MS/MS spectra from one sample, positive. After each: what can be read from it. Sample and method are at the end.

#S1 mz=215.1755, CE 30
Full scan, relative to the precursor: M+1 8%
Mz = 58.066 | abundance = 7 | ion = C3H8N+ / Mz = 71.050 | abundance = 8 | ion = C4H7O+ / Mz = 72.082 | abundance = 14 | ion = C4H10N+ / Mz = 75.943 | abundance = 8 / Mz = 85.040 | abundance = 11 | ion = C3H5N2O+ / Mz = 87.055 | abundance = 8 | ion = C3H7N2O+ / Mz = 99.081 | abundance = 10 | ion = C6H11O+ / Mz = 114.092 | abundance = 65 | ion = C6H12NO+ / Mz = 116.972 | abundance = 9 / Mz = 128.001 | abundance = 7 / Mz = 134.973 | abundance = 9 / Mz = 153.138 | abundance = 14 / Mz = 155.118 | abundance = 59 | ion = C8H15N2O+ (C3H8O lost) / Mz = 155.154 | abundance = 32 | ion = C9H19N2+ (C2H4O2 lost) / Mz = 156.138 | abundance = 11 | ion = C9H18NO+ (C2H5NO lost) / Mz = 166.123 | abundance = 7 | ion = C10H16NO+ (CH7NO lost) / Mz = 175.985 | abundance = 12 / Mz = 176.984 | abundance = 12 / Mz = 194.993 | abundance = 16 / Mz = 213.196 | abundance = 9 / Mz = 215.175 | abundance = 100 | ion = C11H23N2O2+ precursor
Annotation?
C11H23N2O2+; most likely C11H22N2O2 as [M+H]+. No structure assigned. Estimated probability 0.94. RT 730 s.
Structure candidates for C11H22N2O2 [M+H]+, most likely first: 0.11 CC(=O)CC(C)NCCCCNC(C)=O; 0.06 N-(4-acetamidobutyl)pentanamide, CCCCC(=O)NCCCCNC(C)=O (in silico); 0.83 none of these

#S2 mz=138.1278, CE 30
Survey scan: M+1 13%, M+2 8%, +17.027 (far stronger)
Mz = 56.050 | abundance = 20 | ion = C3H6N+ (C6H10 lost) / Mz = 57.071 | abundance = 7 | ion = C4H9+ (C5H7N lost) / Mz = 58.066 | abundance = 100 | ion = C3H8N+ (C6H8 lost) / Mz = 70.066 | abundance = 10 | ion = C4H8N+ (C5H8 lost) / Mz = 72.082 | abundance = 38 | ion = C4H10N+ (C5H6 lost) / Mz = 84.081 | abundance = 22 | ion = C5H10N+ (C4H6 lost) / Mz = 93.037 | abundance = 9 / Mz = 124.112 | abundance = 4 | ion = C8H14N+ (CH2 lost) / Mz = 136.062 | abundance = 5 / Mz = 136.112 | abundance = 5 / Mz = 138.128 | abundance = 23 | ion = C9H16N+ precursor
Identity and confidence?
Ion formula C9H16N+; adduct and structure open. Estimated probability 0.99. RT 725 s.

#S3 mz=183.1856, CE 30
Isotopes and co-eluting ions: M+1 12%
Mz = 57.071 | abundance = 2 | ion = C4H9+ / Mz = 58.066 | abundance = 1 | ion = C3H8N+ / Mz = 59.061 | abundance = 1 | ion = C2H7N2+ / Mz = 69.071 | abundance = 2 | ion = C5H9+ / Mz = 71.086 | abundance = 18 | ion = C5H11+ / Mz = 72.081 | abundance = 2 | ion = C4H10N+ / Mz = 72.090 | abundance = 1 / Mz = 83.086 | abundance = 1 | ion = C6H11+ / Mz = 84.081 | abundance = 5 | ion = C5H10N+ (C6H13N lost) / Mz = 86.097 | abundance = 17 | ion = C5H12N+ (C6H11N lost) / Mz = 98.097 | abundance = 5 | ion = C6H12N+ (C5H11N lost) / Mz = 98.985 | abundance = 1 / Mz = 99.092 | abundance = 1 | ion = C5H11N2+ (C6H12 lost) / Mz = 100.113 | abundance = 21 | ion = C6H14N+ (C5H9N lost) / Mz = 101.116 | abundance = 1 / Mz = 113.108 | abundance = 3 | ion = C6H13N2+ (C5H10 lost) / Mz = 124.112 | abundance = 8 | ion = C8H14N+ (C3H9N lost) / Mz = 125.107 | abundance = 5 | ion = C7H13N2+ (C4H10 lost) / Mz = 141.138 | abundance = 1 | ion = C8H17N2+ (C3H6 lost) / Mz = 142.123 | abundance = 1 / Mz = 181.170 | abundance = 2 / Mz = 183.186 | abundance = 100 | ion = C11H23N2+ precursor
Identity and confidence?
Ion formula C11H23N2+; adduct and structure open. Estimated probability 0.99. RT 737 s.

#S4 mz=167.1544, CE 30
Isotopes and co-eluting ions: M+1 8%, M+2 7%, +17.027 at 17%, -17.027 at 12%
Mz = 55.055 | abundance = 12 | ion = C4H7+ / Mz = 57.071 | abundance = 12 | ion = C4H9+ / Mz = 70.066 | abundance = 11 | ion = C4H8N+ (C6H11N lost) / Mz = 71.086 | abundance = 78 | ion = C5H11+ (C5H8N2 lost) / Mz = 72.082 | abundance = 77 | ion = C4H10N+ (C6H9N lost) / Mz = 83.086 | abundance = 18 | ion = C6H11+ (C4H8N2 lost) / Mz = 84.081 | abundance = 26 | ion = C5H10N+ (C5H9N lost) / Mz = 86.097 | abundance = 100 | ion = C5H12N+ (C5H7N lost) / Mz = 98.097 | abundance = 11 | ion = C6H12N+ (C4H7N lost) / Mz = 99.092 | abundance = 6 | ion = C5H11N2+ (C5H8 lost) / Mz = 100.113 | abundance = 83 | ion = C6H14N+ (C4H5N lost) / Mz = 110.097 | abundance = 23 | ion = C7H12N+ (C3H7N lost) / Mz = 111.092 | abundance = 4 | ion = C6H11N2+ (C4H8 lost) / Mz = 123.117 | abundance = 49 | ion = C9H15+ (CH4N2 lost) / Mz = 141.127 | abundance = 56 / Mz = 167.154 | abundance = 14 | ion = C10H19N2+ precursor
Which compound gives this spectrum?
Ion formula C10H19N2+; adduct and structure open. Estimated probability 0.93. RT 718 s.

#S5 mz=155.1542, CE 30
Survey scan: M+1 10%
Mz = 56.050 | abundance = 1 | ion = C3H6N+ (C6H13N lost) / Mz = 57.071 | abundance = 3 | ion = C4H9+ (C5H10N2 lost) / Mz = 58.066 | abundance = 22 | ion = C3H8N+ (C6H11N lost) / Mz = 70.066 | abundance = 5 | ion = C4H8N+ (C5H11N lost) / Mz = 71.086 | abundance = 30 | ion = C5H11+ (C4H8N2 lost) / Mz = 72.082 | abundance = 11 | ion = C4H10N+ (C5H9N lost) / Mz = 72.090 | abundance = 2 / Mz = 82.066 | abundance = 2 | ion = C5H8N+ (C4H11N lost) / Mz = 84.081 | abundance = 3 | ion = C5H10N+ (C4H9N lost) / Mz = 86.097 | abundance = 11 | ion = C5H12N+ (C4H7N lost) / Mz = 96.081 | abundance = 11 | ion = C6H10N+ (C3H9N lost) / Mz = 98.097 | abundance = 3 | ion = C6H12N+ (C3H7N lost) / Mz = 138.128 | abundance = 4 | ion = C9H16N+ (NH3 lost) / Mz = 153.139 | abundance = 7 / Mz = 155.154 | abundance = 100 | ion = C9H19N2+ precursor
What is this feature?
Ion formula C9H19N2+; adduct and structure open. Estimated probability 0.98. RT 732 s.

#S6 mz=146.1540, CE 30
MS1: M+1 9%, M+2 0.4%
Mz = 58.066 | abundance = 24 | ion = C3H8N+ (C5H12O lost) / Mz = 60.082 | abundance = 4 | ion = C3H10N+ (C5H10O lost) / Mz = 61.029 | abundance = 3 / Mz = 62.061 | abundance = 5 | ion = C2H8NO+ (C6H12 lost) / Mz = 69.071 | abundance = 3 | ion = C5H9+ (C3H11NO lost) / Mz = 72.082 | abundance = 3 | ion = C4H10N+ (C4H10O lost) / Mz = 83.050 | abundance = 3 / Mz = 86.061 | abundance = 3 / Mz = 86.097 | abundance = 61 | ion = C5H12N+ (C3H8O lost) / Mz = 87.081 | abundance = 14 | ion = C5H11O+ (C3H9N lost) / Mz = 87.100 | abundance = 3 / Mz = 88.076 | abundance = 7 | ion = C4H10NO+ (C4H10 lost) / Mz = 88.113 | abundance = 21 | ion = C5H14N+ (C3H6O lost) / Mz = 100.113 | abundance = 21 | ion = C6H14N+ (C2H6O lost) / Mz = 102.092 | abundance = 15 | ion = C5H12NO+ (C3H8 lost) / Mz = 102.128 | abundance = 35 | ion = C6H16N+ (C2H4O lost) / Mz = 103.087 | abundance = 5 / Mz = 103.131 | abundance = 6 / Mz = 104.107 | abundance = 62 | ion = C5H14NO+ (C3H6 lost) / Mz = 105.111 | abundance = 3 / Mz = 144.138 | abundance = 4 / Mz = 146.154 | abundance = 100 | ion = C8H20NO+ precursor
Which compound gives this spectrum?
Ion formula C8H20NO+; adduct and structure open. Likely class: Organonitrogen compounds. Estimated probability 0.93. RT 725 s.

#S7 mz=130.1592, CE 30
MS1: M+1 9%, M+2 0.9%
Mz = 56.050 | abundance = 11 / Mz = 58.066 | abundance = 52 | ion = C3H8N+ (C5H12 lost) / Mz = 70.066 | abundance = 11 / Mz = 72.082 | abundance = 63 | ion = C4H10N+ (C4H10 lost) / Mz = 86.097 | abundance = 100 | ion = C5H12N+ (C3H8 lost) / Mz = 88.113 | abundance = 31 | ion = C5H14N+ (C3H6 lost) / Mz = 90.092 | abundance = 91 / Mz = 99.081 | abundance = 5 / Mz = 100.113 | abundance = 11 | ion = C6H14N+ (C2H6 lost) / Mz = 114.128 | abundance = 7 | ion = C7H16N+ (CH4 lost) / Mz = 115.136 | abundance = 10 / Mz = 127.123 | abundance = 42 / Mz = 128.127 | abundance = 9 / Mz = 130.159 | abundance = 44 | ion = C8H20N+ precursor
Which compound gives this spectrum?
Ion formula C8H20N+; adduct and structure open. Estimated probability 0.95. RT 732 s.
Structure candidates for C8H20N [M]+, most likely first: 0.06 diethyl-methyl-propylazanium, CCC[N+](C)(CC)CC; 0.04 Tetraethylammonium, CC[N+](CC)(CC)CC; 0.90 none of these

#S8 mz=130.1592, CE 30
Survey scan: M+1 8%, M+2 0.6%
Mz = 56.050 | abundance = 13 / Mz = 58.066 | abundance = 60 | ion = C3H8N+ (C5H12 lost) / Mz = 59.069 | abundance = 5 / Mz = 70.066 | abundance = 15 / Mz = 72.082 | abundance = 61 | ion = C4H10N+ (C4H10 lost) / Mz = 86.097 | abundance = 100 | ion = C5H12N+ (C3H8 lost) / Mz = 88.113 | abundance = 32 | ion = C5H14N+ (C3H6 lost) / Mz = 90.092 | abundance = 88 / Mz = 99.081 | abundance = 6 / Mz = 100.113 | abundance = 10 | ion = C6H14N+ (C2H6 lost) / Mz = 114.128 | abundance = 7 | ion = C7H16N+ (CH4 lost) / Mz = 115.136 | abundance = 9 / Mz = 127.123 | abundance = 51 / Mz = 128.107 | abundance = 5 / Mz = 128.127 | abundance = 11 / Mz = 130.159 | abundance = 47 | ion = C8H20N+ precursor
Best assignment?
Ion formula C8H20N+; adduct and structure open. Likely class: Organonitrogen compounds. Estimated probability 0.95. RT 720 s.
Structure candidates for C8H20N [M]+, most likely first: 0.06 diethyl-methyl-propylazanium, CCC[N+](C)(CC)CC; 0.04 Tetraethylammonium, CC[N+](CC)(CC)CC; 0.90 none of these

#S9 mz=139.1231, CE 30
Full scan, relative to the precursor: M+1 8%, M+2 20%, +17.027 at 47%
Mz = 56.050 | abundance = 18 | ion = C3H6N+ (C5H9N lost) / Mz = 57.071 | abundance = 6 | ion = C4H9+ (C4H6N2 lost) / Mz = 58.066 | abundance = 100 | ion = C3H8N+ (C5H7N lost) / Mz = 70.066 | abundance = 8 | ion = C4H8N+ (C4H7N lost) / Mz = 72.082 | abundance = 37 | ion = C4H10N+ (C4H5N lost) / Mz = 84.081 | abundance = 23 | ion = C5H10N+ (C3H5N lost) / Mz = 139.123 | abundance = 5 | ion = C8H15N2+ precursor
What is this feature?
Ion formula C8H15N2+; adduct and structure open. Estimated probability 1.00. RT 725 s.

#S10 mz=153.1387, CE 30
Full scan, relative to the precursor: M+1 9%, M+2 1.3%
Mz = 56.050 | abundance = 4 | ion = C3H6N+ (C6H11N lost) / Mz = 57.071 | abundance = 9 | ion = C4H9+ (C5H8N2 lost) / Mz = 58.066 | abundance = 76 | ion = C3H8N+ (C6H9N lost) / Mz = 70.066 | abundance = 10 | ion = C4H8N+ (C5H9N lost) / Mz = 71.086 | abundance = 100 | ion = C5H11+ (C4H6N2 lost) / Mz = 72.082 | abundance = 35 | ion = C4H10N+ (C5H7N lost) / Mz = 82.066 | abundance = 7 | ion = C5H8N+ (C4H9N lost) / Mz = 84.081 | abundance = 9 | ion = C5H10N+ (C4H7N lost) / Mz = 86.097 | abundance = 35 | ion = C5H12N+ (C4H5N lost) / Mz = 96.081 | abundance = 13 | ion = C6H10N+ (C3H7N lost) / Mz = 98.097 | abundance = 11 | ion = C6H12N+ (C3H5N lost) / Mz = 138.128 | abundance = 14 / Mz = 153.139 | abundance = 30 | ion = C9H17N2+ precursor
Annotation?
Ion formula C9H17N2+; adduct and structure open. Estimated probability 0.99. RT 729 s.

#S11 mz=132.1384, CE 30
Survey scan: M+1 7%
Mz = 58.066 | abundance = 6 | ion = C3H8N+ (C4H10O lost) / Mz = 72.082 | abundance = 33 | ion = C4H10N+ (C3H8O lost) / Mz = 73.065 | abundance = 3 | ion = C4H9O+ (C3H9N lost) / Mz = 86.097 | abundance = 57 | ion = C5H12N+ (C2H6O lost) / Mz = 87.100 | abundance = 3 / Mz = 88.113 | abundance = 13 | ion = C5H14N+ (C2H4O lost) / Mz = 90.092 | abundance = 50 | ion = C4H12NO+ (C3H6 lost) / Mz = 91.095 | abundance = 2 / Mz = 93.037 | abundance = 3 / Mz = 100.113 | abundance = 6 | ion = C6H14N+ (CH4O lost) / Mz = 114.128 | abundance = 4 | ion = C7H16N+ (H2O lost) / Mz = 115.136 | abundance = 5 / Mz = 130.159 | abundance = 21 / Mz = 132.138 | abundance = 100 | ion = C7H18NO+ precursor
Which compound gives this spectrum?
Ion formula C7H18NO+; adduct and structure open. Likely class: Organonitrogen compounds. Estimated probability 1.00. RT 730 s.

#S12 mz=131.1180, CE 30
Mz = 58.066 | abundance = 12 | ion = C3H8N+ (C3H7NO lost) / Mz = 72.082 | abundance = 61 | ion = C4H10N+ (C2H5NO lost) / Mz = 73.066 | abundance = 6 | ion = C4H9O+ (C2H6N2 lost) / Mz = 86.097 | abundance = 100 | ion = C5H12N+ (CH3NO lost) / Mz = 87.100 | abundance = 5 / Mz = 88.113 | abundance = 27 | ion = C5H14N+ (HNCO lost) / Mz = 90.092 | abundance = 91 | ion = C4H12NO+ (C2H3N lost) / Mz = 100.113 | abundance = 10 / Mz = 114.128 | abundance = 7 / Mz = 115.136 | abundance = 9 / Mz = 128.126 | abundance = 4
Identity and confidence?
Ion formula C6H15N2O+; adduct and structure open. Estimated probability 1.00. RT 729 s.

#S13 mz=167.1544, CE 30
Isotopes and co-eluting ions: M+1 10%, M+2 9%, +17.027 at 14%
Mz = 55.055 | abundance = 11 | ion = C4H7+ / Mz = 56.050 | abundance = 5 | ion = C3H6N+ / Mz = 57.071 | abundance = 12 | ion = C4H9+ / Mz = 69.071 | abundance = 5 | ion = C5H9+ (C5H10N2 lost) / Mz = 70.066 | abundance = 13 | ion = C4H8N+ (C6H11N lost) / Mz = 71.086 | abundance = 81 | ion = C5H11+ (C5H8N2 lost) / Mz = 72.082 | abundance = 77 | ion = C4H10N+ (C6H9N lost) / Mz = 83.086 | abundance = 18 | ion = C6H11+ (C4H8N2 lost) / Mz = 84.081 | abundance = 24 | ion = C5H10N+ (C5H9N lost) / Mz = 86.097 | abundance = 100 | ion = C5H12N+ (C5H7N lost) / Mz = 98.097 | abundance = 11 | ion = C6H12N+ (C4H7N lost) / Mz = 99.092 | abundance = 7 | ion = C5H11N2+ (C5H8 lost) / Mz = 100.113 | abundance = 84 | ion = C6H14N+ (C4H5N lost) / Mz = 110.097 | abundance = 22 | ion = C7H12N+ (C3H7N lost) / Mz = 111.092 | abundance = 5 | ion = C6H11N2+ (C4H8 lost) / Mz = 123.117 | abundance = 46 | ion = C9H15+ (CH4N2 lost) / Mz = 127.123 | abundance = 5 | ion = C7H15N2+ (C3H4 lost) / Mz = 141.127 | abundance = 53 / Mz = 167.154 | abundance = 19 | ion = C10H19N2+ precursor
Which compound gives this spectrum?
Ion formula C10H19N2+; adduct and structure open. Estimated probability 0.93. RT 730 s.

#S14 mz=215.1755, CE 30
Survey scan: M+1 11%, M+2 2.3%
Mz = 58.066 | abundance = 12 | ion = C3H8N+ / Mz = 58.954 | abundance = 9 / Mz = 71.086 | abundance = 10 | ion = C5H11+ / Mz = 72.082 | abundance = 19 | ion = C4H10N+ / Mz = 98.976 | abundance = 10 / Mz = 99.081 | abundance = 9 | ion = C6H11O+ / Mz = 114.092 | abundance = 50 | ion = C6H12NO+ / Mz = 153.139 | abundance = 13 | ion = C9H17N2+ (C2H6O2 lost) / Mz = 155.118 | abundance = 47 | ion = C8H15N2O+ (C3H8O lost) / Mz = 155.154 | abundance = 33 | ion = C9H19N2+ (C2H4O2 lost) / Mz = 156.139 | abundance = 15 | ion = C9H18NO+ (C2H5NO lost) / Mz = 176.983 | abundance = 15 / Mz = 194.993 | abundance = 31 / Mz = 212.201 | abundance = 13 / Mz = 215.175 | abundance = 100 | ion = C11H23N2O2+ precursor
What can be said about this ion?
C11H23N2O2+; most likely C11H22N2O2 as [M+H]+. No structure assigned. Estimated probability 0.93. RT 718 s.
Structure candidates for C11H22N2O2 [M+H]+, most likely first: 0.11 CC(=O)CC(C)NCCCCNC(C)=O; 0.06 N-(4-acetamidobutyl)pentanamide, CCCCC(=O)NCCCCNC(C)=O (in silico); 0.83 none of these

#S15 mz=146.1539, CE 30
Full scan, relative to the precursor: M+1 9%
Mz = 58.066 | abundance = 26 | ion = C3H8N+ (C5H12O lost) / Mz = 60.082 | abundance = 7 | ion = C3H10N+ (C5H10O lost) / Mz = 62.061 | abundance = 5 | ion = C2H8NO+ (C6H12 lost) / Mz = 72.081 | abundance = 2 | ion = C4H10N+ (C4H10O lost) / Mz = 83.050 | abundance = 3 / Mz = 86.097 | abundance = 59 | ion = C5H12N+ (C3H8O lost) / Mz = 87.081 | abundance = 12 | ion = C5H11O+ (C3H9N lost) / Mz = 87.100 | abundance = 3 / Mz = 88.076 | abundance = 6 | ion = C4H10NO+ (C4H10 lost) / Mz = 88.113 | abundance = 17 | ion = C5H14N+ (C3H6O lost) / Mz = 100.113 | abundance = 20 | ion = C6H14N+ (C2H6O lost) / Mz = 102.092 | abundance = 14 | ion = C5H12NO+ (C3H8 lost) / Mz = 102.128 | abundance = 34 | ion = C6H16N+ (C2H4O lost) / Mz = 103.087 | abundance = 4 / Mz = 103.132 | abundance = 6 / Mz = 104.107 | abundance = 58 | ion = C5H14NO+ (C3H6 lost) / Mz = 105.111 | abundance = 3 / Mz = 144.138 | abundance = 3 / Mz = 146.154 | abundance = 100 | ion = C8H20NO+ precursor
Identity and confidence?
Ion formula C8H20NO+; adduct and structure open. Likely class: Organonitrogen compounds. Estimated probability 0.93. RT 737 s.

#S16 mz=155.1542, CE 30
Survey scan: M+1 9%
Mz = 56.050 | abundance = 2 | ion = C3H6N+ (C6H13N lost) / Mz = 57.071 | abundance = 3 | ion = C4H9+ (C5H10N2 lost) / Mz = 58.066 | abundance = 25 | ion = C3H8N+ (C6H11N lost) / Mz = 70.066 | abundance = 6 | ion = C4H8N+ (C5H11N lost) / Mz = 71.086 | abundance = 31 | ion = C5H11+ (C4H8N2 lost) / Mz = 72.082 | abundance = 11 | ion = C4H10N+ (C5H9N lost) / Mz = 72.090 | abundance = 2 / Mz = 82.066 | abundance = 2 | ion = C5H8N+ (C4H11N lost) / Mz = 84.082 | abundance = 3 | ion = C5H10N+ (C4H9N lost) / Mz = 86.097 | abundance = 11 | ion = C5H12N+ (C4H7N lost) / Mz = 96.081 | abundance = 12 | ion = C6H10N+ (C3H9N lost) / Mz = 98.097 | abundance = 3 | ion = C6H12N+ (C3H7N lost) / Mz = 138.128 | abundance = 4 | ion = C9H16N+ (NH3 lost) / Mz = 153.139 | abundance = 8 / Mz = 155.154 | abundance = 100 | ion = C9H19N2+ precursor
What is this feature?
Ion formula C9H19N2+; adduct and structure open. Estimated probability 0.98. RT 719 s.

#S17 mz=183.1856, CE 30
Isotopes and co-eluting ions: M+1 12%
Mz = 57.071 | abundance = 2 | ion = C4H9+ / Mz = 58.066 | abundance = 1 | ion = C3H8N+ / Mz = 69.071 | abundance = 3 | ion = C5H9+ / Mz = 71.086 | abundance = 17 | ion = C5H11+ / Mz = 72.082 | abundance = 1 | ion = C4H10N+ / Mz = 72.090 | abundance = 1 / Mz = 83.086 | abundance = 1 | ion = C6H11+ / Mz = 84.081 | abundance = 6 | ion = C5H10N+ (C6H13N lost) / Mz = 86.097 | abundance = 18 | ion = C5H12N+ (C6H11N lost) / Mz = 98.097 | abundance = 4 | ion = C6H12N+ (C5H11N lost) / Mz = 98.985 | abundance = 1 / Mz = 99.092 | abundance = 1 | ion = C5H11N2+ (C6H12 lost) / Mz = 100.113 | abundance = 19 | ion = C6H14N+ (C5H9N lost) / Mz = 101.116 | abundance = 2 / Mz = 113.108 | abundance = 2 | ion = C6H13N2+ (C5H10 lost) / Mz = 124.112 | abundance = 7 | ion = C8H14N+ (C3H9N lost) / Mz = 125.107 | abundance = 5 | ion = C7H13N2+ (C4H10 lost) / Mz = 127.123 | abundance = 1 | ion = C7H15N2+ (C4H8 lost) / Mz = 141.139 | abundance = 1 | ion = C8H17N2+ (C3H6 lost) / Mz = 142.123 | abundance = 1 / Mz = 181.170 | abundance = 2 / Mz = 183.186 | abundance = 100 | ion = C11H23N2+ precursor
Identity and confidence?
Ion formula C11H23N2+; adduct and structure open. Estimated probability 0.99. RT 725 s.

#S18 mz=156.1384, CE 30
Mz = 56.050 | abundance = 5 | ion = C3H6N+ / Mz = 57.071 | abundance = 9 | ion = C4H9+ (C5H9NO lost) / Mz = 58.066 | abundance = 81 | ion = C3H8N+ (C6H10O lost) / Mz = 70.066 | abundance = 18 | ion = C4H8N+ (C5H10O lost) / Mz = 71.086 | abundance = 100 | ion = C5H11+ (C4H7NO lost) / Mz = 72.082 | abundance = 34 | ion = C4H10N+ (C5H8O lost) / Mz = 72.090 | abundance = 6 / Mz = 82.066 | abundance = 7 | ion = C5H8N+ (C4H10O lost) / Mz = 84.081 | abundance = 9 | ion = C5H10N+ (C4H8O lost) / Mz = 86.097 | abundance = 36 | ion = C5H12N+ (C4H6O lost) / Mz = 96.081 | abundance = 38 | ion = C6H10N+ (C3H8O lost) / Mz = 98.097 | abundance = 12 | ion = C6H12N+ (C3H6O lost) / Mz = 138.128 | abundance = 11 | ion = C9H16N+ (H2O lost) / Mz = 153.139 | abundance = 10 / Mz = 156.138 | abundance = 15 | ion = C9H18NO+ precursor
Best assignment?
C9H18NO+; most likely C9H17NO as [M+H]+. No structure assigned. Estimated probability 0.91. RT 729 s.

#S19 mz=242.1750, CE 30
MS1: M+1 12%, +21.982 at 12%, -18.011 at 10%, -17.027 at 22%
Mz = 57.071 | abundance = 9 | ion = C4H9+ / Mz = 59.050 | abundance = 15 | ion = C3H7O+ / Mz = 69.071 | abundance = 9 | ion = C5H9+ / Mz = 92.077 | abundance = 8 / Mz = 95.087 | abundance = 11 | ion = C7H11+ / Mz = 102.128 | abundance = 100 / Mz = 103.076 | abundance = 11 | ion = C5H11O2+ / Mz = 141.967 | abundance = 11 / Mz = 163.148 | abundance = 12 | ion = C12H19+ (CH5NO3 lost) / Mz = 179.143 | abundance = 10 | ion = C12H19O+ (CH5NO2 lost) / Mz = 180.176 | abundance = 9 / Mz = 207.138 | abundance = 23 | ion = C13H19O2+ (H2O + NH3 lost) / Mz = 225.148 | abundance = 14 / Mz = 226.181 | abundance = 20
Which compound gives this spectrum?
Ion formula C13H24NO3+; adduct and structure open. Estimated probability 0.90. RT 732 s.

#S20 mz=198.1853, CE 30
Mz = 55.055 | abundance = 6 | ion = C4H7+ / Mz = 58.066 | abundance = 11 | ion = C3H8N+ / Mz = 71.086 | abundance = 100 | ion = C5H11+ / Mz = 72.081 | abundance = 10 | ion = C4H10N+ / Mz = 83.086 | abundance = 11 | ion = C6H11+ / Mz = 98.097 | abundance = 57 | ion = C6H12N+ / Mz = 98.976 | abundance = 6 / Mz = 100.076 | abundance = 6 | ion = C5H10NO+ (C7H14 lost) / Mz = 100.113 | abundance = 88 | ion = C6H14N+ (C6H10O lost) / Mz = 113.108 | abundance = 7 / Mz = 114.983 | abundance = 8 / Mz = 127.123 | abundance = 55 / Mz = 138.128 | abundance = 19 | ion = C9H16N+ (C3H8O lost) / Mz = 139.122 | abundance = 11 / Mz = 141.102 | abundance = 7 / Mz = 141.138 | abundance = 6 / Mz = 155.154 | abundance = 15 / Mz = 156.138 | abundance = 7 | ion = C9H18NO+ (C3H6 lost) / Mz = 158.972 | abundance = 12 / Mz = 175.985 | abundance = 10 / Mz = 176.983 | abundance = 20 / Mz = 198.185 | abundance = 20 | ion = C12H24NO+ precursor
Annotation?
C12H24NO+; most likely C12H23NO as [M+H]+. No structure assigned. Estimated probability 0.93. RT 730 s.

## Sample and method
Species: Homo sapiens
MS platform: Thermo Q Exactive Orbitrap
Material: cultured cells
Strain: mobilized peripheral blood CD34+ cells
This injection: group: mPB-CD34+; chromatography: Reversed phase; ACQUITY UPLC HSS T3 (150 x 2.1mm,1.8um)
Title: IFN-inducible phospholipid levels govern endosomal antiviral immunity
